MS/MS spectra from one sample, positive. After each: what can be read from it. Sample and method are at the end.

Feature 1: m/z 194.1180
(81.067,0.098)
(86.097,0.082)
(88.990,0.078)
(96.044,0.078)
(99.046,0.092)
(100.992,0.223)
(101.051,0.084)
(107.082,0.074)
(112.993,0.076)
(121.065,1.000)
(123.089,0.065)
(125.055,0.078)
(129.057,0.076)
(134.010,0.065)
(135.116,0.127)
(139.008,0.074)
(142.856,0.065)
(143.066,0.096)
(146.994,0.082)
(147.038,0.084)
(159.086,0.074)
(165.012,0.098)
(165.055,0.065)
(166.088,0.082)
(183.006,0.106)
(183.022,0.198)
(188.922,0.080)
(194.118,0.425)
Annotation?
Composition C11H16NO2+; not identified further. RT 0.9 min.
Peak formulas, by exact mass: 194.118 = precursor; 121.065 = C8H9O+ loss of C3H7NO; 96.044 = C5H6NO+ loss of C6H10O; 86.097 = C5H12N+

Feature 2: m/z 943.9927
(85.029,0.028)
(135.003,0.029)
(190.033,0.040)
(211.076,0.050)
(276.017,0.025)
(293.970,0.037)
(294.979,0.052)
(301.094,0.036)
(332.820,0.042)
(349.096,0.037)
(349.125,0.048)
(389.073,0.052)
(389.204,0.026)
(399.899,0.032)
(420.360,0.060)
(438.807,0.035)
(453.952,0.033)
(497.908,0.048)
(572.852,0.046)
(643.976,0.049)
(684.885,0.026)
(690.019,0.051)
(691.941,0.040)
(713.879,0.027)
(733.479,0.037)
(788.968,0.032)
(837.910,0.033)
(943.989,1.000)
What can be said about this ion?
Unknown. RT 1.7 min.

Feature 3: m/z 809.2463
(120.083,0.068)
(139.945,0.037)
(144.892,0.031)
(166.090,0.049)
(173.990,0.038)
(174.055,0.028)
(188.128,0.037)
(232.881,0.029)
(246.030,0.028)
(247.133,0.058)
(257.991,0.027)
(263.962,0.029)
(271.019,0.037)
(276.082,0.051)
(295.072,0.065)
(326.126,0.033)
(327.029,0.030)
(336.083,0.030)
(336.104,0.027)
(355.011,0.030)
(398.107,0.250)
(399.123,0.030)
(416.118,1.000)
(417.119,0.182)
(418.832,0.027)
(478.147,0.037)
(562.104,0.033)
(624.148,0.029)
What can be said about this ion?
Likely formula C15H23NO11 ([2M+Na]+, ion C30H46N2NaO22+). Another ion of the same compound would help confirm this. RT 1.1 min.
Peak formulas, by exact mass: 416.118 = C15H23NNaO11+; 398.107 = C15H21NNaO10+; 295.072 = C16H11N2O4+; 247.133 = C15H19O3+

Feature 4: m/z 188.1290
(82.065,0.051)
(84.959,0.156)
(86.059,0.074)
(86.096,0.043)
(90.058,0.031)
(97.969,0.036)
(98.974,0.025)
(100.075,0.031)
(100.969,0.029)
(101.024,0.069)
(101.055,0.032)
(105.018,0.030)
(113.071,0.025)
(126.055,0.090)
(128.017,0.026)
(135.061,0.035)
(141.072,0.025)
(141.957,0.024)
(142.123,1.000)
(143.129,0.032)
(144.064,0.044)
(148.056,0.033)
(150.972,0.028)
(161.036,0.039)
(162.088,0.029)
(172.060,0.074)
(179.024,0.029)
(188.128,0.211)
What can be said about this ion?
Likely formula C9H17NO3 ([M+H]+, ion C9H18NO3+). Class: Carboxylic acids and derivatives. RT 0.7 min.
Peak formulas, by exact mass: 188.128 = precursor; 142.123 = C8H16NO+ loss of CH2O2; 126.055 = C6H8NO2+ loss of C3H10O; 101.024 = C4H5O3+ loss of C5H13N; 86.096 = C5H12N+; 86.059 = C4H8NO+; 82.065 = C5H8N+

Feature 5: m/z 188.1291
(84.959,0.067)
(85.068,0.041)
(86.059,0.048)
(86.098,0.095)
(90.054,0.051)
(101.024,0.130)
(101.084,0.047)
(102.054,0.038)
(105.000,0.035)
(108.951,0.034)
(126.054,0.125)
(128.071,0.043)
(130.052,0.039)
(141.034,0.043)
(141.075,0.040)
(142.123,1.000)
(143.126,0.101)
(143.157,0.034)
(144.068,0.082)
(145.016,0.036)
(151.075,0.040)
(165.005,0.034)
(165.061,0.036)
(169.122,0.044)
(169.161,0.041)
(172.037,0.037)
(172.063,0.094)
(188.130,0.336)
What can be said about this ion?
Likely formula C9H17NO3 ([M+H]+, ion C9H18NO3+). Class: Carboxylic acids and derivatives. RT 0.8 min.
Peak formulas, by exact mass: 188.130 = precursor; 142.123 = C8H16NO+ loss of CH2O2; 128.071 = C6H10NO2+ loss of C3H8O; 101.024 = C4H5O3+ loss of C5H13N; 86.059 = C4H8NO+

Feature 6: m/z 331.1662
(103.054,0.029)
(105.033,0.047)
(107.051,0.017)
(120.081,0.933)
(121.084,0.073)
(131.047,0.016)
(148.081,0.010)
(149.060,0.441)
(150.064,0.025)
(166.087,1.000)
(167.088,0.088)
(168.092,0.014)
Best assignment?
Composition C18H23N2O4+; not identified further. Class: Carboxylic acids and derivatives. RT 1.0 min.
Peak formulas, by exact mass: 166.087 = C9H12NO2+; 149.060 = C9H9O2+; 120.081 = C8H10N+; 105.033 = C7H5O+

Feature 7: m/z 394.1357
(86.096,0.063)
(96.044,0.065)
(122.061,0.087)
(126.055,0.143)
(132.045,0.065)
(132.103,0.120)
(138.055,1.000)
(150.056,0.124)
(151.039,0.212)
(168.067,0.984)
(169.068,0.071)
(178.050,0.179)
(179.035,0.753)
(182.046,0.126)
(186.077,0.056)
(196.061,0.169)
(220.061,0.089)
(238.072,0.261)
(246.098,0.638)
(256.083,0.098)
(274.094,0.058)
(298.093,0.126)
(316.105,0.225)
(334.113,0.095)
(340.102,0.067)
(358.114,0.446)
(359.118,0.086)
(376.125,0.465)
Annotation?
Composition C15H24NO11+; not identified further. RT 0.6 min.
Peak formulas, by exact mass: 376.125 = C15H22NO10+ loss of H2O; 358.114 = C15H20NO9+ loss of 2 H2O; 340.102 = C15H18NO8+ loss of 3 H2O; 334.113 = C13H20NO9+ loss of C2H4O2; 316.105 = C13H18NO8+ loss of C2H6O3; 298.093 = C13H16NO7+ loss of C2H8O4; 274.094 = C11H16NO7+; 256.083 = C11H14NO6+; 246.098 = C10H16NO6+; 196.061 = C9H10NO4+; 186.077 = C8H12NO4+; 182.046 = C8H8NO4+; 179.035 = C9H7O4+; 178.050 = C9H8NO3+; 168.067 = C8H10NO3+; 151.039 = C8H7O3+; 150.056 = C8H8NO2+; 138.055 = C7H8NO2+; 132.103 = C6H14NO2+; 132.045 = C8H6NO+; 126.055 = C6H8NO2+; 122.061 = C7H8NO+; 96.044 = C5H6NO+

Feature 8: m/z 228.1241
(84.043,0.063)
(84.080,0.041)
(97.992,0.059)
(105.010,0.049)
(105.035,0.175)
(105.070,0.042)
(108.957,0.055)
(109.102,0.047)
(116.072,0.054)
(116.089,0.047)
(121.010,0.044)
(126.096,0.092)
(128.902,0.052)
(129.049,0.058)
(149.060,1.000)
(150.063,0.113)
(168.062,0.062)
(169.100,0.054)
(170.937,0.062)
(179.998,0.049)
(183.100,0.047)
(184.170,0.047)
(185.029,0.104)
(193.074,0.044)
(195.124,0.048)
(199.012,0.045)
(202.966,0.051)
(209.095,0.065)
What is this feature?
Composition C11H18NO4+; not identified further. RT 2.1 min.
Peak formulas, by exact mass: 149.060 = C9H9O2+ loss of C2H9NO2; 116.072 = C5H10NO2+; 109.102 = C8H13+; 105.070 = C8H9+; 84.080 = C5H10N+
Structure candidates for C11H14O4 [M+NH4]+, most likely first: 2-(2-Hydroxyethoxy)ethyl benzoate, O=C(OCCOCCO)c1ccccc1 0.30; other 0.70

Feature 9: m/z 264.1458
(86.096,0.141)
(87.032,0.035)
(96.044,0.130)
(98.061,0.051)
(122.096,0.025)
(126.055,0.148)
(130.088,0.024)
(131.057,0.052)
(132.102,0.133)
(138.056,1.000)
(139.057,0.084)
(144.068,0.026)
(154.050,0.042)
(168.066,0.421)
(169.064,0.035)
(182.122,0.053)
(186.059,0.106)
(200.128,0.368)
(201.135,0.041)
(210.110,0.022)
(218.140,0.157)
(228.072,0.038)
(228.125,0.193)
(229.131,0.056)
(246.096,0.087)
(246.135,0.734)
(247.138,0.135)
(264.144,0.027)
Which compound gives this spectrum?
Likely formula C11H21NO6 ([M+H]+, ion C11H22NO6+). Class: Carboxylic acids and derivatives. RT 0.6 min.
Peak formulas, by exact mass: 264.144 = precursor; 246.135 = C11H20NO5+ loss of H2O; 218.140 = C10H20NO4+ loss of CH2O2; 200.128 = C10H18NO3+ loss of CH2O2 + H2O; 168.066 = C8H10NO3+ loss of C3H12O3; 138.056 = C7H8NO2+; 132.102 = C6H14NO2+; 126.055 = C6H8NO2+; 98.061 = C5H8NO+; 96.044 = C5H6NO+; 86.096 = C5H12N+
Structure candidates for C11H21NO6 [M+H]+, most likely first: CC(C)CC(NC(C=O)C(O)C(O)CO)C(=O)O (in silico) 0.07; CC(C)CC(NCC(=O)C(O)C(O)CO)C(=O)O 0.04; other 0.89

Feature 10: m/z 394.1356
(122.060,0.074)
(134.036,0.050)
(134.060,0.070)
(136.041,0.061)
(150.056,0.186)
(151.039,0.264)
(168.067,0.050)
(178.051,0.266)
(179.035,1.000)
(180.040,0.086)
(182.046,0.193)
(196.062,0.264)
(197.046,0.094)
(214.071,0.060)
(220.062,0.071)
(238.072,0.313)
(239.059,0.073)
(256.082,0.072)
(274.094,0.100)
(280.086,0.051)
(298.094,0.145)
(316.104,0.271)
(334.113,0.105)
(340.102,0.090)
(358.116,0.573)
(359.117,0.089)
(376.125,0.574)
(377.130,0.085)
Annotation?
Likely formula C15H23NO11 ([M+H]+, ion C15H24NO11+). RT 1.1 min.
Peak formulas, by exact mass: 376.125 = C15H22NO10+ loss of H2O; 358.116 = C15H20NO9+ loss of 2 H2O; 334.113 = C13H20NO9+ loss of C2H4O2; 316.104 = C13H18NO8+ loss of C2H6O3; 298.094 = C13H16NO7+ loss of C2H8O4; 274.094 = C11H16NO7+; 256.082 = C11H14NO6+; 214.071 = C9H12NO5+; 197.046 = C9H9O5+; 196.062 = C9H10NO4+; 182.046 = C8H8NO4+; 179.035 = C9H7O4+; 178.051 = C9H8NO3+; 168.067 = C8H10NO3+; 151.039 = C8H7O3+; 150.056 = C8H8NO2+; 134.060 = C8H8NO+; 122.060 = C7H8NO+
Structure candidates for C15H23NO11 [M+H]+, most likely first: CC(=O)NC1C(O)CC(O)(C(=O)O)OC1C(OC(C)=O)C(O)COC(C)=O 0.15; CC(=O)NC1C(O)CC(O)(C(=O)O)OC1C(O)C(COC(C)=O)OC(C)=O 0.07; CC(=O)NC(C(O)CC(=O)C(=O)O)C(O)C(OC(C)=O)C(O)COC(C)=O 0.04; other 0.74

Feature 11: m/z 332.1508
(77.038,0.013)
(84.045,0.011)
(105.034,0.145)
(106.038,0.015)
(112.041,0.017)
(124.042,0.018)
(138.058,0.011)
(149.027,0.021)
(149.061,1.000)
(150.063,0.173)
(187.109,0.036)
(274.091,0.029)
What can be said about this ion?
C18H18O5, seen as [M+NH4]+; assigned to Diethylene glycol dibenzoate, O=C(OCCOCCOC(=O)c1ccccc1)c1ccccc1. Class: Benzene and substituted derivatives. RT 0.7 min.
Peak formulas, by exact mass: 149.061 = C9H9O2+ (*CCOC(=O)c1ccccc1); 105.034 = C7H5O+ benzoyl
Structure candidates for C18H18O5 [M+NH4]+, most likely first: Diethylene glycol dibenzoate, O=C(OCCOCCOC(=O)c1ccccc1)c1ccccc1 0.97; other 0.03

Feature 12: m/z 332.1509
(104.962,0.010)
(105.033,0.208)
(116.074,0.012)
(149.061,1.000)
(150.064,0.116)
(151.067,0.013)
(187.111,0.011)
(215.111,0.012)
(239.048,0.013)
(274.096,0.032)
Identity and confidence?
C18H18O5, seen as [M+NH4]+; assigned to Diethylene glycol dibenzoate, O=C(OCCOCCOC(=O)c1ccccc1)c1ccccc1. Class: Benzene and substituted derivatives. RT 0.7 min.
Peak formulas, by exact mass: 149.061 = C9H9O2+ (*CCOC(=O)c1ccccc1); 105.033 = C7H5O+ benzoyl
Structure candidates for C18H18O5 [M+NH4]+, most likely first: Diethylene glycol dibenzoate, O=C(OCCOCCOC(=O)c1ccccc1)c1ccccc1 0.97; other 0.03

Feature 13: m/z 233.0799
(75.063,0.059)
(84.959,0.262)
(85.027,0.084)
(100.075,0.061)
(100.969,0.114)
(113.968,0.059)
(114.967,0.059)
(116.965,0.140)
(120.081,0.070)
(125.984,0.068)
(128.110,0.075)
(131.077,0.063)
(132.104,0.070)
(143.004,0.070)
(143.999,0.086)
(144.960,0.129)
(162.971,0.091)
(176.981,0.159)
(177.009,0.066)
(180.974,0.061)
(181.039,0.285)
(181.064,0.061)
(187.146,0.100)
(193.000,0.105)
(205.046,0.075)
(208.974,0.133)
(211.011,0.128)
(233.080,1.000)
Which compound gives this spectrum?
Unassigned. RT 1.4 min.

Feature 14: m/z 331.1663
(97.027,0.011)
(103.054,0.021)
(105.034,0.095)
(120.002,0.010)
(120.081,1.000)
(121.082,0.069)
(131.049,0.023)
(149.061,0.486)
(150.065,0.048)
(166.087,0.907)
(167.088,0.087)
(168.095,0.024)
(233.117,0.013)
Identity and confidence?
Composition C18H23N2O4+; not identified further. Class: Carboxylic acids and derivatives. RT 1.0 min.
Peak formulas, by exact mass: 166.087 = C9H12NO2+; 149.061 = C9H9O2+; 120.081 = C8H10N+; 105.034 = C7H5O+

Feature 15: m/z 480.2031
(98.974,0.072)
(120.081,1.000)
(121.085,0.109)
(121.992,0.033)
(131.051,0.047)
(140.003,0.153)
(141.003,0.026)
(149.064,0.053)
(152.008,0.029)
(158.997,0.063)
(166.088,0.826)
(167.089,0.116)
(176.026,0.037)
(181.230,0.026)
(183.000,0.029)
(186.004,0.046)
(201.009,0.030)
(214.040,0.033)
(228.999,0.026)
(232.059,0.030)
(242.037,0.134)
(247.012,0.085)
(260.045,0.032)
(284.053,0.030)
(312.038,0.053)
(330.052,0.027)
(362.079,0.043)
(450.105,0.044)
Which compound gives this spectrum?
Unknown. RT 1.2 min.

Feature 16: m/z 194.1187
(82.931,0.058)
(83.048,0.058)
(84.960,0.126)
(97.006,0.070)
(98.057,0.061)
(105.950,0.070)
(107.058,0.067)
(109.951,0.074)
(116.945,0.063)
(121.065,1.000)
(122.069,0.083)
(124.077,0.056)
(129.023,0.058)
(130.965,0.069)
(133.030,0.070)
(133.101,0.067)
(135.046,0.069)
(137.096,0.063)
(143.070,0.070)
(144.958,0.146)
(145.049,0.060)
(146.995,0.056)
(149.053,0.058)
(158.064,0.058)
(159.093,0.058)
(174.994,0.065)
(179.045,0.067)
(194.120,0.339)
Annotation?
Composition C11H16NO2+; not identified further. RT 0.9 min.
Peak formulas, by exact mass: 194.120 = precursor; 137.096 = C9H13O+ loss of C2H3NO; 133.101 = C10H13+ loss of CH3NO2; 124.077 = C7H10NO+ loss of C4H6O; 121.065 = C8H9O+ loss of C3H7NO

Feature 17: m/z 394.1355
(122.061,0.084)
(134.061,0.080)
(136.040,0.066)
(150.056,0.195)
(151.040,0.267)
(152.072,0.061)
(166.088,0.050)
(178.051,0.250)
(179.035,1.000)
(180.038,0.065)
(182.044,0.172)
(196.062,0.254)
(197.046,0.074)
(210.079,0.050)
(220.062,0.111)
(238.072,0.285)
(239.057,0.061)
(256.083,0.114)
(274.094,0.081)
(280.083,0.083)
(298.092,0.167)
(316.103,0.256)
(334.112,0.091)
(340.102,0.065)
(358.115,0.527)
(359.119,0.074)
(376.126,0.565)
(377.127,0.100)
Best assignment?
Likely formula C15H23NO11 ([M+H]+, ion C15H24NO11+). RT 1.1 min.
Peak formulas, by exact mass: 376.126 = C15H22NO10+ loss of H2O; 358.115 = C15H20NO9+ loss of 2 H2O; 340.102 = C15H18NO8+ loss of 3 H2O; 316.103 = C13H18NO8+ loss of C2H6O3; 298.092 = C13H16NO7+ loss of C2H8O4; 280.083 = C13H14NO6+; 274.094 = C11H16NO7+; 256.083 = C11H14NO6+; 197.046 = C9H9O5+; 196.062 = C9H10NO4+; 182.044 = C8H8NO4+; 179.035 = C9H7O4+; 178.051 = C9H8NO3+; 152.072 = C8H10NO2+; 151.040 = C8H7O3+; 150.056 = C8H8NO2+; 136.040 = C7H6NO2+; 134.061 = C8H8NO+; 122.061 = C7H8NO+
Structure candidates for C15H23NO11 [M+H]+, most likely first: CC(=O)NC1C(O)CC(O)(C(=O)O)OC1C(OC(C)=O)C(O)COC(C)=O 0.15; CC(=O)NC1C(O)CC(O)(C(=O)O)OC1C(O)C(COC(C)=O)OC(C)=O 0.07; CC(=O)NC(C(O)CC(=O)C(=O)O)C(O)C(OC(C)=O)C(O)COC(C)=O 0.04; other 0.74

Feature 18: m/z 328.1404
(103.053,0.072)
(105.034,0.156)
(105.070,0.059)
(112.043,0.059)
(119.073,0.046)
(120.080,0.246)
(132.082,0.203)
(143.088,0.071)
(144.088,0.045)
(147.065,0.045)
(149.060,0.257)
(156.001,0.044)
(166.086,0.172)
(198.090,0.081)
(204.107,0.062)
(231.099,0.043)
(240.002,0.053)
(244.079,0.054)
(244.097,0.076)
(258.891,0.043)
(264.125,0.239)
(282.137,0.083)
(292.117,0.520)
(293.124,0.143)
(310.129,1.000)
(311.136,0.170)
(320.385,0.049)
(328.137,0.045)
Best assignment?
Likely formula C15H21NO7 ([M+H]+, ion C15H22NO7+). RT 1.4 min.
Peak formulas, by exact mass: 328.137 = precursor; 311.136 = C15H21NO6+•; 310.129 = C15H20NO6+ loss of H2O; 292.117 = C15H18NO5+ loss of 2 H2O; 264.125 = C14H18NO4+ loss of CH2O2 + H2O; 244.097 = C14H14NO3+ loss of CH8O4; 166.086 = C9H12NO2+; 149.060 = C9H9O2+; 147.065 = C6H11O4+; 132.082 = C9H10N+; 105.070 = C8H9+; 105.034 = C7H5O+

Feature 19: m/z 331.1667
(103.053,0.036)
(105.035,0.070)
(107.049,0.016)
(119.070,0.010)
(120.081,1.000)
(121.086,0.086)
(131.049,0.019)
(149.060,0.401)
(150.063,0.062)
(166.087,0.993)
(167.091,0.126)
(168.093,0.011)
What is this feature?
Composition C18H23N2O4+; not identified further. Class: Carboxylic acids and derivatives. RT 1.0 min.
Peak formulas, by exact mass: 166.087 = C9H12NO2+; 149.060 = C9H9O2+; 120.081 = C8H10N+; 105.035 = C7H5O+

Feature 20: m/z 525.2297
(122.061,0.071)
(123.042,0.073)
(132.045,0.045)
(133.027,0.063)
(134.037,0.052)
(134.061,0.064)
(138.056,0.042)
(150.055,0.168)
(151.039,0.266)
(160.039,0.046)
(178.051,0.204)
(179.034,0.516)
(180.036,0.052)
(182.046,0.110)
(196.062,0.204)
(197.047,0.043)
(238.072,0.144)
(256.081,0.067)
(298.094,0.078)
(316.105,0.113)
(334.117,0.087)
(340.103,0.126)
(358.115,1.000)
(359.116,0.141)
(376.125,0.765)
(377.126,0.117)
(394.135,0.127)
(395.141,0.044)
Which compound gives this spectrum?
Not annotated. RT 0.6 min.

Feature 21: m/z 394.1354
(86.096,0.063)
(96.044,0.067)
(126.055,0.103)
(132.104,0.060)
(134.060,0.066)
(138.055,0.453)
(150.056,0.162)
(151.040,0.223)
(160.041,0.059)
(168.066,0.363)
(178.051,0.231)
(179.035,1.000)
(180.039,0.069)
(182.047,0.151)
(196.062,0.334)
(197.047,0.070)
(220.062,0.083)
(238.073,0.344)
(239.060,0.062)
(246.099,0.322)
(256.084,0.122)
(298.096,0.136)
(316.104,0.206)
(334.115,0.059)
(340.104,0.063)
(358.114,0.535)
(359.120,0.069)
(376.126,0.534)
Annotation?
Likely formula C15H23NO11 ([M+H]+, ion C15H24NO11+). RT 0.6 min.
Peak formulas, by exact mass: 376.126 = C15H22NO10+ loss of H2O; 358.114 = C15H20NO9+ loss of 2 H2O; 340.104 = C15H18NO8+ loss of 3 H2O; 334.115 = C13H20NO9+ loss of C2H4O2; 316.104 = C13H18NO8+ loss of C2H6O3; 196.062 = C9H10NO4+; 179.035 = C9H7O4+; 178.051 = C9H8NO3+; 168.066 = C8H10NO3+; 150.056 = C8H8NO2+; 138.055 = C7H8NO2+; 134.060 = C8H8NO+; 126.055 = C6H8NO2+; 96.044 = C5H6NO+; 86.096 = C5H12N+
Structure candidates for C15H23NO11 [M+H]+, most likely first: CC(=O)NC1C(O)CC(O)(C(=O)O)OC1C(OC(C)=O)C(O)COC(C)=O 0.08; CC(=O)NC(C(O)CC(=O)C(=O)O)C(O)C(OC(C)=O)C(O)COC(C)=O 0.04; other 0.88

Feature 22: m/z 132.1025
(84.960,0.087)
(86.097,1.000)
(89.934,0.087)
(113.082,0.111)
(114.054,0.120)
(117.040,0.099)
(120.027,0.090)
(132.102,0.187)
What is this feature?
Likely formula C6H13NO2 ([M+H]+, ion C6H14NO2+). Class: Carboxylic acids and derivatives. RT 2.2 min.
Peak formulas, by exact mass: 132.102 = precursor; 86.097 = C5H12N+ loss of CH2O2
Structure candidates for C6H13NO2 [M+H]+, most likely first: Isoleucine, CCC(C)C(N)C(=O)O 0.18; Leucine, CC(C)CC(N)C(=O)O 0.06; other 0.76

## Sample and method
Source: Homo sapiens
Acquired on: maXis
Sample: cesarean delivery: No; material: stool; treatment: antibiotic use: <1 month; extract: 90% ethanol; clinical group: rotavirus vaccine non-responder
Study: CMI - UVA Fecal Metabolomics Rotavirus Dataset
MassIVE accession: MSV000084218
